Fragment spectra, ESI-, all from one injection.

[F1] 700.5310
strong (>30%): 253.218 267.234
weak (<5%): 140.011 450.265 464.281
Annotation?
Likely formula C39H76NO7P ([M-H]-, ion C39H75NO7P-). Likely class: Glycerophospholipids. (p = 0.99). RT = 553 s Energy setting: 25.
Peak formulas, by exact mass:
  253.218: C16H29O2-
  267.234: C17H31O2-

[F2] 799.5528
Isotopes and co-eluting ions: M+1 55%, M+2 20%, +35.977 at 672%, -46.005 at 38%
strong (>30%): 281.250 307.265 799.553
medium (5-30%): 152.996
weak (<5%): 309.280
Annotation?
Head-group and chain ions give phosphatidylglycerol (or its isomer BMP): PG 18:1_20:2, C44H81O10P, [M-H]-. Double-bond positions are not determined. RT = 554 s Energy setting: 25.
Peak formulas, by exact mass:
  152.996: C3H6O5P-
  281.250: C18H33O2-
  307.265: C20H35O2-
  799.553: precursor

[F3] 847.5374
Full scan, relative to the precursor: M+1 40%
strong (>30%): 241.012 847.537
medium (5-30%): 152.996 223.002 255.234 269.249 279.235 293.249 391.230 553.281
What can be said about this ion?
Fragments are those of a phosphatidylinositol. Mass fits PI 35:2, C44H81O13P, as [M-H]-. Only the total of carbons and double bonds is known. RT = 554 s Energy setting: 25.
Peak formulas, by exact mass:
  152.996: C3H6O5P-
  223.002: C6H8O7P-
  241.012: C6H10O8P-
  255.234: C16H31O2-
  269.249: C17H33O2-
  293.249: C19H33O2-
  391.230: C26H31O3-
  553.281: C25H46O11P-
  847.537: precursor

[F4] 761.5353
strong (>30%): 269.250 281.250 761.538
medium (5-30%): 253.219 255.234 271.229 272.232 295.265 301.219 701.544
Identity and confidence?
phosphatidylglycerol (or its isomer BMP); PG 35:1; C41H79O10P; [M-H]-. Sum composition; the individual chains are not resolved. RT = 554 s Energy setting: 25.
Peak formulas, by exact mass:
  253.219: C16H29O2-
  255.234: C16H31O2-
  269.250: C17H33O2-
  271.229: C16H31O3-
  281.250: C18H33O2-
  295.265: C19H35O2-
  761.538: precursor

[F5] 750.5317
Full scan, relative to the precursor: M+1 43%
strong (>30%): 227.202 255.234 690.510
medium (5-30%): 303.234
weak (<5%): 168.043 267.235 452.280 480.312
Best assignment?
PC 14:0_16:0, C38H76NO8P, [M+HCOO]-; phosphatidylcholine by its class-specific fragments. The spectrum gives chain length, not branching or attachment site. RT = 555 s Energy setting: 25.
Peak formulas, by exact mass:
  227.202: C14H27O2-
  255.234: C16H31O2-
  303.234: C20H31O2-
  452.280: C21H43NO7P-
  480.312: C23H47NO7P-
  690.510: C37H73NO8P- loss of C2H4O2

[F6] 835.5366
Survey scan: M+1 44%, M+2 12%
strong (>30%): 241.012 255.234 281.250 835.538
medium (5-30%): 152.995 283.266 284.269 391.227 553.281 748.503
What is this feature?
Level 3: PI 16:0_18:1 | C43H81O13P | [M-H]-. RT = 555 s Energy setting: 25.
Peak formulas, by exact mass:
  152.995: C3H6O5P-
  241.012: C6H10O8P-
  255.234: C16H31O2-
  281.250: C18H33O2-
  283.266: C18H35O2-
  391.227: C19H36O6P-
  553.281: C25H46O11P-
  835.538: precursor

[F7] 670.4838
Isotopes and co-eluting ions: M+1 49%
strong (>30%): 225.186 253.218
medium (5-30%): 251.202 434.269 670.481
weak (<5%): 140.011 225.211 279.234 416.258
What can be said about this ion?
Likely formula C37H70NO7P ([M-H]-, ion C37H69NO7P-). Likely class: Glycerophospholipids. (p = 0.99). RT = 555 s Energy setting: 25.
Peak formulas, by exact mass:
  225.186: C14H25O2-
  251.202: C16H27O2-
  253.218: C16H29O2-
  416.258: C21H39NO5P-
  434.269: C21H41NO6P-
  670.481: precursor

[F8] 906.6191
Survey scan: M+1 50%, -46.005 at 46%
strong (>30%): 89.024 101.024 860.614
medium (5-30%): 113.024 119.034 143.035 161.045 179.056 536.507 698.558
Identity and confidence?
The ion is C47H88NO15-. Likely class: Sphingolipids. (p = 0.97). RT = 555 s Energy setting: 25.
Peak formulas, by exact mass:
  113.024: C5H5O3-
  143.035: C6H7O4-
  161.045: C6H9O5-
  179.056: C6H11O6-
  536.507: C34H66NO3-
  698.558: C40H76NO8-
  860.614: C46H86NO13- loss of CH2O2

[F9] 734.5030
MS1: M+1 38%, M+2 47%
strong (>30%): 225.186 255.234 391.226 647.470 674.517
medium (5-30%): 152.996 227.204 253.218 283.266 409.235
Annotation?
Fragments are those of a phosphatidylserine. Mass fits PS 16:0_16:0, C38H74NO10P, as [M-H]-. The spectrum gives chain length, not branching or attachment site. RT = 557 s Energy setting: 25.
Peak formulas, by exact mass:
  152.996: C3H6O5P-
  225.186: C14H25O2-
  253.218: C16H29O2-
  255.234: C16H31O2-
  283.266: C18H35O2-
  391.226: C19H36O6P-

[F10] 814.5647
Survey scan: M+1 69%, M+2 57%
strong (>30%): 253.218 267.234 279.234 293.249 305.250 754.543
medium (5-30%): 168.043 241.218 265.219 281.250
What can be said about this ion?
Level 3: PC 35:3 | C43H80NO8P | [M+HCOO]-. Only the total of carbons and double bonds is known. RT = 558 s Energy setting: 25.
Peak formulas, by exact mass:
  241.218: C15H29O2-
  253.218: C16H29O2-
  265.219: C17H29O2-
  267.234: C17H31O2-
  279.234: C18H31O2-
  281.250: C18H33O2-
  293.249: C19H33O2-
  305.250: C20H33O2-
  754.543: C42H77NO8P- loss of C2H4O2

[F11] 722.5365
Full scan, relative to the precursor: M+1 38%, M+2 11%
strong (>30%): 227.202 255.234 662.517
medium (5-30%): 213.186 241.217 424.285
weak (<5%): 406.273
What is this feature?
Likely formula C37H76NO7P ([M+HCOO]-, ion C38H77NO9P-). Likely class: Glycerophospholipids. (p = 0.97). RT = 559 s Energy setting: 25.
Peak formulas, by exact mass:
  213.186: C13H25O2-
  227.202: C14H27O2-
  241.217: C15H29O2-
  255.234: C16H31O2-
  424.285: C20H43NO6P-
  662.517: C36H73NO7P- loss of C2H4O2

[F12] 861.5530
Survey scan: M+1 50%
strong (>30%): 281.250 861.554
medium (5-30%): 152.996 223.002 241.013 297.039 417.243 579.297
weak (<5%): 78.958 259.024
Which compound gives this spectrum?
Lipid: PI 18:1_18:1 (C45H83O13P, [M-H]-). RT = 561 s Energy setting: 25.
Peak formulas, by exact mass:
  152.996: C3H6O5P-
  223.002: C6H8O7P-
  241.013: C6H10O8P-
  281.250: C18H33O2-
  297.039: C9H14O9P-
  417.243: C21H38O6P-
  579.297: C27H48O11P-
  861.554: precursor

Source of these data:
Organism: Homo sapiens
Mass spectrometer: ABI Sciex 6600 TripleTOF
Genotype: wild type
Material: Cultured cells
Strain: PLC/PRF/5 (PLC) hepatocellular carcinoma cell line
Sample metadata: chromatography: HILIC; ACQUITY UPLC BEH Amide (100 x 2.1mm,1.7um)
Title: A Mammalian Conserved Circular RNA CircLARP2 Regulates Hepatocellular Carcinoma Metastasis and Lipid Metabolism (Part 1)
